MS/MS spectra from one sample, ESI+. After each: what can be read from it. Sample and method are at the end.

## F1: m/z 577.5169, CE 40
strong (>30%): 577.5169 [C37H69O4+ precursor] 95.0859 [C7H11+] 81.0705 [C6H9+]
medium (5-30%): 109.1014 [C8H13+] 97.1014 [C7H13+] 83.0861 [C6H11+] 69.0705 [C5H9+] 67.0548 [C5H7+] 57.0707 [C4H9+] 55.0550 [C4H7+]
Which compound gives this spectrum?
Composition C37H69O4+; not identified further. Confidence 1.00. Retention time: 6.5 min.

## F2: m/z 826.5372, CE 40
strong (>30%): 478.3254 184.0738 [C5H15NO4P+] 86.0970 [C5H12N+]
medium (5-30%): 677.6698 584.0901 345.8878 258.7795 240.8939 124.9997 [C2H6O4P+] 77.0369
Which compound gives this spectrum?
phosphatidylcholine; PC 40:10; C48H76NO8P; [M+H]+. Retention time: 6.3 min.

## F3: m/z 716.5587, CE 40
strong (>30%): 184.0730 [C5H15NO4P+]
medium (5-30%): 124.9999 [C2H6O4P+] 86.0969 [C5H12N+] 60.0816 [C3H10N+]
weak (<5%): 98.9844 71.0737
What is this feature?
ether phosphatidylcholine; PC O-32:2; C40H78NO7P; [M+H]+. Retention time: 6.3 min.

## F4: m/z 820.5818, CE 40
strong (>30%): 184.0730 [C5H15NO4P+] 86.0969 [C5H12N+]
medium (5-30%): 198.0887 [C6H17NO4P+] 124.9997 [C2H6O4P+] 71.0736 60.0816 [C3H10N+]
weak (<5%): 820.5882 [C47H83NO8P+ precursor] 139.0149 98.9843 [H4O4P+]
What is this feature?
Composition C47H83NO8P+; not identified further. Confidence 0.99. Retention time: 6.4 min.

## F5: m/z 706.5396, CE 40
strong (>30%): 184.0731 [C5H15NO4P+] 86.0970 [C5H12N+]
medium (5-30%): 186.0774 185.0766 124.9999 [C2H6O4P+] 60.0816 [C3H10N+]
weak (<5%): 98.9845 [H4O4P+] 71.0737
Best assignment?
Likely formula C38H76NO8P ([M+H]+, ion C38H77NO8P+). Class: Glycerophospholipids. Confidence 0.97. Retention time: 6.4 min.

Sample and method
Source: Mus musculus
Instrument: Thermo Q Exactive Plus Orbitrap
Study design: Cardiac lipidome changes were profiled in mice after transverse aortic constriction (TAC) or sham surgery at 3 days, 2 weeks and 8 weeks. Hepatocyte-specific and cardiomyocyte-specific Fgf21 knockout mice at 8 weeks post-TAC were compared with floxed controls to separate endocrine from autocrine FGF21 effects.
This injection: time: 2 weeks post-surgery; genotype: Fgf21 floxed control (wild type); method: positive ion mode, reversed phase C18; treatment: sham surgery (control); material: heart
Dataset: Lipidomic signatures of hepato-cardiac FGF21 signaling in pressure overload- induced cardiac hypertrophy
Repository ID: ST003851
